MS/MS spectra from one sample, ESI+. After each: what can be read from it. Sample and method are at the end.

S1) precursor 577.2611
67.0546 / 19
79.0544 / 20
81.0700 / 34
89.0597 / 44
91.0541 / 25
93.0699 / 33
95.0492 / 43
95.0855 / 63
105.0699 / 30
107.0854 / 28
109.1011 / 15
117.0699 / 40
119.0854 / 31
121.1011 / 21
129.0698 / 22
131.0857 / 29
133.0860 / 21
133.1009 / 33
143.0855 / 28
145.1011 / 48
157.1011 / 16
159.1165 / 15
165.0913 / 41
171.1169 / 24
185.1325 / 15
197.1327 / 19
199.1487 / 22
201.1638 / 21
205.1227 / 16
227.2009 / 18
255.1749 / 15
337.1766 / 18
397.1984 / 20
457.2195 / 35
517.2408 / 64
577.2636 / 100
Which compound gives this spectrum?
Fragment formulas: 517.2408 C26H38NaO9+, 145.1011 C11H13+, 95.0855 C7H11+, 89.0597 C4H9O2+. Likely formula C28H42O11 ([M+Na]+, ion C28H42NaO11+). Estimated probability 0.92. RT 5.6 min.

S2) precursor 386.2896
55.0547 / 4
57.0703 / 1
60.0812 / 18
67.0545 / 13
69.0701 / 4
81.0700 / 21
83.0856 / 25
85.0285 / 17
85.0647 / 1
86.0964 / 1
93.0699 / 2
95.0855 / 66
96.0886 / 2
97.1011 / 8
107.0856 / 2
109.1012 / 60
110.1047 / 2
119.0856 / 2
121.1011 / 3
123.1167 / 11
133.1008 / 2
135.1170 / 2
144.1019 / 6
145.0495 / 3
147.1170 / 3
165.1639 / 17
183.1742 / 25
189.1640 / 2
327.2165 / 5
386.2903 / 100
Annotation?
Fragments: 109.1012 C8H13+, 95.0855 C7H11+, 83.0856 C6H11+. The ion is C21H40NO5+. Estimated probability 1.00. RT 5.6 min.

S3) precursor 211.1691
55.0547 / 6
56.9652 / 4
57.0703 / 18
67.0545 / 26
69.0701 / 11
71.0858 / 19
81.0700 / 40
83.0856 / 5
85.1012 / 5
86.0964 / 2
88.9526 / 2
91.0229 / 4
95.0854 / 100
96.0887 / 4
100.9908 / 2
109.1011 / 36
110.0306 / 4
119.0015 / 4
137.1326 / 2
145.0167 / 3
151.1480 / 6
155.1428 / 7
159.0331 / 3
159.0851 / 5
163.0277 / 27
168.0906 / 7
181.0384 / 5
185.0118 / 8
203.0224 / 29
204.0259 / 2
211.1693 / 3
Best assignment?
Peaks explained: 109.1011 C8H13+, 95.0854 C7H11+, 81.0700 C6H9+, 71.0858 C5H11+, 67.0545 C5H7+, 57.0703 C4H9+. The ion is C13H23O2+. Estimated probability 0.99. RT 5.8 min.

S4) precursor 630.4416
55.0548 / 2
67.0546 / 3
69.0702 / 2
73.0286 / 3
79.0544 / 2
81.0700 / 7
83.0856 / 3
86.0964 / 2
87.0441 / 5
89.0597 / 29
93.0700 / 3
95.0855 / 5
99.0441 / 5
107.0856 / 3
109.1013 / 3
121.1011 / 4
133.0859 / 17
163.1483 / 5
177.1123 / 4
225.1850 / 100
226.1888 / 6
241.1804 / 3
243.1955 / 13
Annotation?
Assigned ions: 225.1850 C14H25O2+, 89.0597 C4H9O2+. Likely formula C30H60O12 ([M+NH4]+, ion C30H64NO12+). Estimated probability 0.96. RT 5.0 min.

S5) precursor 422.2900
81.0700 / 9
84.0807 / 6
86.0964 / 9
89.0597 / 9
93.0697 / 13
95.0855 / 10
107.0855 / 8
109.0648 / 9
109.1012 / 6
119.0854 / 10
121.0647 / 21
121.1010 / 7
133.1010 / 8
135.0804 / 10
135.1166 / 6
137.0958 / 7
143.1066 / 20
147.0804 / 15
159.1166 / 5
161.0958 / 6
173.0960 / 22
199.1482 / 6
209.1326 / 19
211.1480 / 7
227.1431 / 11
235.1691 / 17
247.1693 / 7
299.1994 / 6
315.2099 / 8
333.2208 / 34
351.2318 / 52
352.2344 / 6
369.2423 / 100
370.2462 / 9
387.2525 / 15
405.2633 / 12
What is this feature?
The ion is C24H40NO5+. Class: Steroids and steroid derivatives. Estimated probability 0.99. RT 4.7 min.

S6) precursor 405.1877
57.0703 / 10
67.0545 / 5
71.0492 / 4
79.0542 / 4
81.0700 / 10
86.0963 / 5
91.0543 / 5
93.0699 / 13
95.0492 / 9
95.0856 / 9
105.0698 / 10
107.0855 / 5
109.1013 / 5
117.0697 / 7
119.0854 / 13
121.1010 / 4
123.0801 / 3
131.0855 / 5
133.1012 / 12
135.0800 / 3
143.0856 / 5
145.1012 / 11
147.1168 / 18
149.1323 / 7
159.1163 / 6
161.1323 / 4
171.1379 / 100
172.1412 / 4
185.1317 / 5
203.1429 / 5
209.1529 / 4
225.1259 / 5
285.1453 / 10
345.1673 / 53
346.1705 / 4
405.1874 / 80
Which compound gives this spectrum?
Fragment formulas: 345.1673 C18H26NaO5+, 171.1379 C10H19O2+, 147.1168 C11H15+, 145.1012 C11H13+, 119.0854 C9H11+, 93.0699 C7H9+. Likely formula C20H30O7 ([M+Na]+, ion C20H30NaO7+). Estimated probability 0.98. RT 5.2 min.
Candidates for C20H30O7 [M+Na]+, with the chance of each: 10% C=CCCCC(OC(C)=O)C1OCC(C(=C)C)C(OC(C)=O)C1OC(C)=O; 90% not listed

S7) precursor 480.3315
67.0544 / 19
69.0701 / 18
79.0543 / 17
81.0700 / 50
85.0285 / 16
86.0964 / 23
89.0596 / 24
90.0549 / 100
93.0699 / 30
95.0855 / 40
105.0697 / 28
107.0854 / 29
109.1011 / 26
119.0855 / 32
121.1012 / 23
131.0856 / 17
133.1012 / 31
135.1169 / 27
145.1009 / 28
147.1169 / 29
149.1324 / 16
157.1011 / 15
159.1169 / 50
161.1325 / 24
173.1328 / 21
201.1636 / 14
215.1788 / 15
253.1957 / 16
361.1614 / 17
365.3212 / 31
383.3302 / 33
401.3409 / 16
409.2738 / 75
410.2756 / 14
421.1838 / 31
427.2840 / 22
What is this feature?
Assigned ions: 409.2738 C27H37O3+, 159.1169 C12H15+, 119.0855 C9H11+, 95.0855 C7H11+, 93.0699 C7H9+, 81.0700 C6H9+. The ion is C27H46NO6+. Estimated probability 1.00. RT 4.8 min.

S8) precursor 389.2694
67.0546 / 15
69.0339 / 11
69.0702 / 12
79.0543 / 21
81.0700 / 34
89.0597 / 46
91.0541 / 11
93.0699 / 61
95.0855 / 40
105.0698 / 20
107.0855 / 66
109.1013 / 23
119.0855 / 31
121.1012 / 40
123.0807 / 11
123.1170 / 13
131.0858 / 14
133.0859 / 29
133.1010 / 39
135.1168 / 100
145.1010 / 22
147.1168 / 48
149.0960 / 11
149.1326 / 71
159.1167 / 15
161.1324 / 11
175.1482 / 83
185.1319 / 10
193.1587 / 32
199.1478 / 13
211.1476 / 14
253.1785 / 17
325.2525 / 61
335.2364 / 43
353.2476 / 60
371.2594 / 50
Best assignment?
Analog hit: Deoxycholic acid | CC(CCC(=O)O)C1CCC2C3CCC4CC(O)CCC4(C)C3CC(O)C12C | [M+H-H2O]+ | delta +13.9793 | +O -H2. 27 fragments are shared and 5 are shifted. Ion formula C24H37O4+. The formula is firmer than the structure. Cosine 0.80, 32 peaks. RT 5.5 min.

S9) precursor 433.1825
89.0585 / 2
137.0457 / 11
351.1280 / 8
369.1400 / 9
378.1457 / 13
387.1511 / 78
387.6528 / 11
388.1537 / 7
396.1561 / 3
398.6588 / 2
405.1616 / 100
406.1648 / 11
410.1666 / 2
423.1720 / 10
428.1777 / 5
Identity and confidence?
Unassigned. RT 5.4 min.

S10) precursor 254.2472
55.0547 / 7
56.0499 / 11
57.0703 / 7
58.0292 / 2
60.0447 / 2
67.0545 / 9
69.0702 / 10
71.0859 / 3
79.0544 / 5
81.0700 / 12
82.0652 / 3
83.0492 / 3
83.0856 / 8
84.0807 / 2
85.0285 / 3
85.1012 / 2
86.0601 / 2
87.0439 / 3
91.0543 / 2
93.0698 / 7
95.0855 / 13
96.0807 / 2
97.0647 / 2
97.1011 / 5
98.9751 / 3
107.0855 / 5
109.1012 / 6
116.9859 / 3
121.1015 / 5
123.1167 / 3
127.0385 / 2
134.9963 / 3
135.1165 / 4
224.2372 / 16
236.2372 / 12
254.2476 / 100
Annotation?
Fragments: 236.2372 C16H30N+, 224.2372 C15H30N+, 95.0855 C7H11+, 81.0700 C6H9+. The ion is C16H32NO+. Estimated probability 1.00. RT 5.8 min.

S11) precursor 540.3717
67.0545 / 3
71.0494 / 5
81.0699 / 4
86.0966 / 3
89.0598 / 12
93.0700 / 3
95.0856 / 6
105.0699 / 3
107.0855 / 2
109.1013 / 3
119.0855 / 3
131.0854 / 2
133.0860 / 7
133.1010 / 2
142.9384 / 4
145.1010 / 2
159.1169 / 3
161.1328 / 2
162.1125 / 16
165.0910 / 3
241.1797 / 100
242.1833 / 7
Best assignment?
Fragment formulas: 241.1797 C14H25O3+, 162.1125 C7H16NO3+, 95.0856 C7H11+, 89.0598 C4H9O2+, 81.0699 C6H9+, 71.0494 C4H7O+. Likely formula C26H50O10 ([M+NH4]+, ion C26H54NO10+). Estimated probability 0.95. RT 5.0 min.

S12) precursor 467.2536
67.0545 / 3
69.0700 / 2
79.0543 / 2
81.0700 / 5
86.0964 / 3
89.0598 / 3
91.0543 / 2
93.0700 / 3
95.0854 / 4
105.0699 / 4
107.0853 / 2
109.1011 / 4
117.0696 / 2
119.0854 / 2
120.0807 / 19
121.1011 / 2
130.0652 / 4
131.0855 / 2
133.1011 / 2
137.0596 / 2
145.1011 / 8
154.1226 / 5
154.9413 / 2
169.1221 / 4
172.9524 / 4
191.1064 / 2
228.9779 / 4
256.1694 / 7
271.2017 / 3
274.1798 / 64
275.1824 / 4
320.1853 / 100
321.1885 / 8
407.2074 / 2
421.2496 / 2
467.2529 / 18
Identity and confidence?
Peaks explained: 320.1853 C18H26NO4+, 274.1798 C17H24NO2+, 120.0807 C8H10N+. The ion is C27H35N2O5+. Estimated probability 0.95. RT 4.8 min.

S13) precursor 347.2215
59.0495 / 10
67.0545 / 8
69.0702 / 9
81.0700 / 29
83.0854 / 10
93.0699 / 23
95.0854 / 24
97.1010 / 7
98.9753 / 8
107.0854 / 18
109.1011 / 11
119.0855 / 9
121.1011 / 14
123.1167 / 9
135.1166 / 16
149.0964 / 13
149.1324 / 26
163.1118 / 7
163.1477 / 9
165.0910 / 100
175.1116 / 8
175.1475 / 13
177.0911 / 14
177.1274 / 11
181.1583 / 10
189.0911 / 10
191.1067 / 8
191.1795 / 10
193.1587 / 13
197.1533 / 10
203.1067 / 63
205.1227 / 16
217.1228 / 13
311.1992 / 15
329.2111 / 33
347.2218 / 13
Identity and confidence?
The ion is C21H31O4+. Estimated probability 1.00. RT 5.5 min.

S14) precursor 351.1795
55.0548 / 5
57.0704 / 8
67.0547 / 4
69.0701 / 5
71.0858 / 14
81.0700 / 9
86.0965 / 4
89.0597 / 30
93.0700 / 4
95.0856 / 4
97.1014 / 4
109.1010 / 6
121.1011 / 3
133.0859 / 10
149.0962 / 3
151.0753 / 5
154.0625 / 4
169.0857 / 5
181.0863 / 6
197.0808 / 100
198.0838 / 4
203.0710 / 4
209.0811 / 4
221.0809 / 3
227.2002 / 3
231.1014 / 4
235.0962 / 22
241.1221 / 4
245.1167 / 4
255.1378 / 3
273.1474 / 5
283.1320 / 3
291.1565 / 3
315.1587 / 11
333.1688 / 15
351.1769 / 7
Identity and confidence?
Peaks explained: 333.1688 C19H25O5+, 235.0962 C13H15O4+, 197.0808 C10H13O4+, 89.0597 C4H9O2+. The ion is C19H27O6+. Estimated probability 0.99. RT 5.4 min.

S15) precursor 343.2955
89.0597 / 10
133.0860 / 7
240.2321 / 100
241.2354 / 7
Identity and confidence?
The ion is C19H39N2O3+. Estimated probability 1.00. RT 5.0 min.

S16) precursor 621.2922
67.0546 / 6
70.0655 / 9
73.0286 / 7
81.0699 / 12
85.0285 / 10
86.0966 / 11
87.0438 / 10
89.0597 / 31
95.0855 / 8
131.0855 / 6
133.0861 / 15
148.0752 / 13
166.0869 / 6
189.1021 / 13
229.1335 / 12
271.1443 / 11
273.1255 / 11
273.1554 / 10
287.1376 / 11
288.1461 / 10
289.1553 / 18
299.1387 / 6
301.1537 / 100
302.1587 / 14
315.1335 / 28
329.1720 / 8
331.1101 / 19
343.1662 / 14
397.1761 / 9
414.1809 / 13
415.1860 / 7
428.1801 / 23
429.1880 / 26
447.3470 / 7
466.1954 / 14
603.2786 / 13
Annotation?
Peaks explained: 428.1801 C22H26N3O6+, 315.1335 C17H19N2O4+, 301.1537 C17H21N2O3+. Likely formula C33H40N4O8 ([M+H]+, ion C33H41N4O8+). Estimated probability 0.93. RT 4.9 min.

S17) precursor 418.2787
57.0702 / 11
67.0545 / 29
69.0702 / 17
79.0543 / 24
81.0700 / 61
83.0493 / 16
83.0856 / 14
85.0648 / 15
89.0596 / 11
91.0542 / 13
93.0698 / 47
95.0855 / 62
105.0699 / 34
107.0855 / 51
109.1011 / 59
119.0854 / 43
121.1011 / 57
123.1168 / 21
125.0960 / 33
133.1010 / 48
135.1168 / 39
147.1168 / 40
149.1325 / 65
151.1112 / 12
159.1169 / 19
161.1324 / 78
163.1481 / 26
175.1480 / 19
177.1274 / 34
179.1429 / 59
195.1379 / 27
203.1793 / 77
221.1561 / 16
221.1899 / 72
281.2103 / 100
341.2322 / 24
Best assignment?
Peaks explained: 281.2103 C17H29O3+, 203.1793 C15H23+, 161.1324 C12H17+. Likely formula C21H36O7 ([M+NH4]+, ion C21H40NO7+). Estimated probability 0.98. RT 5.8 min.

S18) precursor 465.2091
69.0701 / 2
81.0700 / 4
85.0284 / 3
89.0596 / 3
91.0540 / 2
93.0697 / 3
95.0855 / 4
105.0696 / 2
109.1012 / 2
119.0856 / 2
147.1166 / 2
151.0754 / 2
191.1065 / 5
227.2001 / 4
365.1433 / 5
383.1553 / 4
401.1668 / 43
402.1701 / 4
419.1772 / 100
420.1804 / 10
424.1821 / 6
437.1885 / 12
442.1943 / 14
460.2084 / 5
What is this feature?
No annotation. RT 5.6 min.

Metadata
Source: Homo sapiens
MS platform: Q Exactive
Study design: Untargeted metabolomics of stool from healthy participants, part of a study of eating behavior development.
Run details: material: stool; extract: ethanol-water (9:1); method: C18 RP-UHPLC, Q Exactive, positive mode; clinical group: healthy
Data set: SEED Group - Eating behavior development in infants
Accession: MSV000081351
